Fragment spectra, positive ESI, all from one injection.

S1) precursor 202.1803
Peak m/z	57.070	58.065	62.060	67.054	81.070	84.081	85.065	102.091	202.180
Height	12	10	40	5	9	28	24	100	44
ion	C4H9+	C3H8N+	C2H8NO+	C5H7+	C6H9+	C5H10N+ tetrahydropyridinium (piperidine type)	C5H9O+	C5H12NO+	precursor
[M+H]+ of 4-Hydroxy-1-(2-hydroxyethyl)-2,2,6,6-tetramethylpiperidine (C11H23NO2); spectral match. CC1(C)CC(O)CC(C)(C)N1CCO. Retention time: 15.0 min.

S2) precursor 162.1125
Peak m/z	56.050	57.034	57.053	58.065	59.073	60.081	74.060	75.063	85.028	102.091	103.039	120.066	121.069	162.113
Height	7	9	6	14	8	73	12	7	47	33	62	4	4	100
ion	-	C3H5O+	-	C3H8N+ dimethyliminium	-	C3H10N+ protonated trimethylamine	-	-	C4H5O2+ acylcarnitine marker	C5H12NO+ (loss of C2H4O2)	C4H7O3+ (loss of C3H9N)	-	-	precursor
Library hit: Carnitine; C7H15NO3; [M+H]+; C[N+](C)(C)CC(O)CC(=O)[O-]. Belongs to Organic nitrogen compounds > Organonitrogen compounds. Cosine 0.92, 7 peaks. Retention time: 17.2 min.

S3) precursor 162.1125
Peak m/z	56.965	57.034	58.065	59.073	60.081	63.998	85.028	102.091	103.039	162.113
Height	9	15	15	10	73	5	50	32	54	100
ion	-	C3H5O+	C3H8N+ dimethyliminium	-	C3H10N+ protonated trimethylamine	-	C4H5O2+ acylcarnitine marker	C5H12NO+ (loss of C2H4O2)	C4H7O3+ (loss of C3H9N)	precursor
[M+H]+ of Carnitine (C7H15NO3); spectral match. C[N+](C)(C)CC(O)CC(=O)[O-]. (Organic nitrogen compounds > Organonitrogen compounds). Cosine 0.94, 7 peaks. Retention time: 17.8 min.

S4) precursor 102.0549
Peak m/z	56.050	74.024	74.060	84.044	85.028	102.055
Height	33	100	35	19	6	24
ion	C3H6N+ (loss of CH2O2)	C2H4NO2+ (loss of C2H4)	C3H8NO+ (loss of CO)	C4H6NO+ (loss of H2O)	C4H5O2+ (loss of NH3)	precursor
Level 2: Homoserine | C4H9NO3 | [M+H-H2O]+ | NC(CCO)C(=O)O. Class: Organic acids and derivatives / Carboxylic acids and derivatives. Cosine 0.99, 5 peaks. Retention time: 18.0 min.

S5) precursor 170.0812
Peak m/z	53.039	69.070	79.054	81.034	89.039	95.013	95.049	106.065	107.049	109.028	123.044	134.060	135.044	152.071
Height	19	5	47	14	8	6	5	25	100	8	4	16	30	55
ion	C4H5+	-	C6H7+ (loss of C2H5NO3)	C5H5O+ (loss of C3H7NO2)	-	-	C6H7O+ (loss of C2H5NO2)	C7H8N+ (loss of CH2O2 + H2O)	C7H7O+ (loss of CH5NO2)	C6H5O2+ (*c1ccc(O)c(O)c1)	C7H7O2+ (loss of CH5NO)	C8H8NO+ (loss of 2 H2O)	C8H7O2+ (loss of H2O + NH3)	C8H10NO2+ (loss of H2O)
Level 2: Norepinephrine | C8H11NO3 | [M+H]+ | NCC(O)c1ccc(O)c(O)c1. Class: Phenols. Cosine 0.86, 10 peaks. Retention time: 19.8 min.

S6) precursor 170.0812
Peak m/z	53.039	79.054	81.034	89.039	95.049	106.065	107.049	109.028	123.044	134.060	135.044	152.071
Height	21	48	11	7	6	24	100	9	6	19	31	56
ion	C4H5+	C6H7+ (loss of C2H5NO3)	C5H5O+ (loss of C3H7NO2)	-	C6H7O+ (loss of C2H5NO2)	C7H8N+ (loss of CH2O2 + H2O)	C7H7O+ (loss of CH5NO2)	C6H5O2+ (*c1ccc(O)c(O)c1)	C7H7O2+ (loss of CH5NO)	C8H8NO+ (loss of 2 H2O)	C8H7O2+ (loss of H2O + NH3)	C8H10NO2+ (loss of H2O)
[M+H]+ of Norepinephrine (C8H11NO3); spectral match. NCC(O)c1ccc(O)c(O)c1. Belongs to Benzenoids > Phenols. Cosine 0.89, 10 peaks. Retention time: 20.6 min.

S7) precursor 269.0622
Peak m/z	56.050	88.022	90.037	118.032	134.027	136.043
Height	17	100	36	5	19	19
ion	C3H6N+	C3H6NS+	C3H8NS+	C4H8NOS+	C4H8NO2S+ (*SCCC(N)C(=O)O)	C4H10NO2S+ (*SCCC(N)C(=O)O)
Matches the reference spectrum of Homocystine. Formula C8H16N2O4S2, ion [M+H]+, structure NC(CCSSCCC(N)C(=O)O)C(=O)O. (Carboxylic acids and derivatives). Retention time: 20.8 min.

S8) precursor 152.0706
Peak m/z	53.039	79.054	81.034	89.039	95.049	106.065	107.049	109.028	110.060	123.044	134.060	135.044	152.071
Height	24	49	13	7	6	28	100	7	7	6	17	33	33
ion	C4H5+ (loss of C4H5NO2)	C6H7+ (loss of C2H3NO2)	C5H5O+ (loss of C3H5NO)	C7H5+ (loss of CH5NO2)	C6H7O+ (loss of C2H3NO)	C7H8N+ (loss of CH2O2)	C7H7O+ (loss of CH3NO)	C6H5O2+ (loss of C2H5N)	-	C7H7O2+ (loss of CH3N)	C8H8NO+ (loss of H2O)	C8H7O2+ (loss of NH3)	precursor
Neutral formula C8H11NO3 ([M+H-H2O]+); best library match Norepinephrine, SMILES NCC(O)c1ccc(O)c(O)c1. Belongs to Benzenoids / Phenols. Retention time: 21.4 min.

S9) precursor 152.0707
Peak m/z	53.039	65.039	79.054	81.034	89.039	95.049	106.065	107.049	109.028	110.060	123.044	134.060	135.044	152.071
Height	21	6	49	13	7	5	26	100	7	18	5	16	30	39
ion	C4H5+ (loss of C4H5NO2)	C5H5+ (loss of C3H5NO2)	C6H7+ (loss of C2H3NO2)	C5H5O+ (loss of C3H5NO)	C7H5+ (loss of CH5NO2)	C6H7O+ (loss of C2H3NO)	C7H8N+ (loss of CH2O2)	C7H7O+ (loss of CH3NO)	C6H5O2+ (loss of C2H5N)	-	C7H7O2+ (loss of CH3N)	C8H8NO+ (loss of H2O)	C8H7O2+ (loss of NH3)	precursor
[M+H-H2O]+ of Norepinephrine (C8H11NO3); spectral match. NCC(O)c1ccc(O)c(O)c1. (Benzenoids > Phenols). Retention time: 22.6 min.

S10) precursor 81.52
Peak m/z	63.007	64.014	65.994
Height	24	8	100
Unknown. Retention time: 23.5 min.

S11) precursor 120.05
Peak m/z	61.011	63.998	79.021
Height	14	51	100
No confident match or formula. Retention time: 26.6 min.

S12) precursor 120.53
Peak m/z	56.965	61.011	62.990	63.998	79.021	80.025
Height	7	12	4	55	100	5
Not annotated. Retention time: 26.8 min.

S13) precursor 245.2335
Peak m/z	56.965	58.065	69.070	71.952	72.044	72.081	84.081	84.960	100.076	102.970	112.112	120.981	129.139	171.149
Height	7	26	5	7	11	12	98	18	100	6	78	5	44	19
ion	-	C3H8N+	-	-	C3H6NO+	C4H10N+	C5H10N+	-	C5H10NO+ (*CCCN=C(C)O)	-	C7H14N+	-	C7H17N2+ (*CCCCNCCCN)	C9H19N2O+ (*CCCCNCCCN=C(C)O)
C12H28N4O, seen as [M+H]+. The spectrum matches N1-acetylspermine, CC(O)=NCCCNCCCCNCCCN (MSI level 2). Compound class: Carboxylic acids and derivatives. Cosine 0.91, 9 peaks. Retention time: 31.2 min.

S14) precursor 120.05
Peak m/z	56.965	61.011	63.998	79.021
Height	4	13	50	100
Unassigned. Retention time: 31.7 min.

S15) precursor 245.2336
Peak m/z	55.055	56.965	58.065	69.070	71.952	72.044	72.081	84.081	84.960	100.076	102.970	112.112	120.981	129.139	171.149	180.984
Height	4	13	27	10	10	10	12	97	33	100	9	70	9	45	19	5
ion	C4H7+	-	C3H8N+	-	-	C3H6NO+	C4H10N+	C5H10N+	-	C5H10NO+ (*CCCN=C(C)O)	-	C7H14N+	-	C7H17N2+ (*CCCCNCCCN)	C9H19N2O+ (*CCCCNCCCN=C(C)O)	-
[M+H]+ of N1-acetylspermine (C12H28N4O); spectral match. CC(O)=NCCCNCCCCNCCCN. Class: Organic acids and derivatives > Carboxylic acids and derivatives. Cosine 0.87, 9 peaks. Retention time: 31.8 min.

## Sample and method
Instrument: Q Exactive
Run details: method: MS/MS fragmentation, positive mode; material: metabolite standard mixture 3 (sugars, organic acids, phosphates, nucleotides); run type: standard
Data set: Glasgow Polyomics Metabolite Standards (mainly amino acid, sugar, nucleotide, and TCA cycle metabolism) measured with pHILIC and HILIC gradients
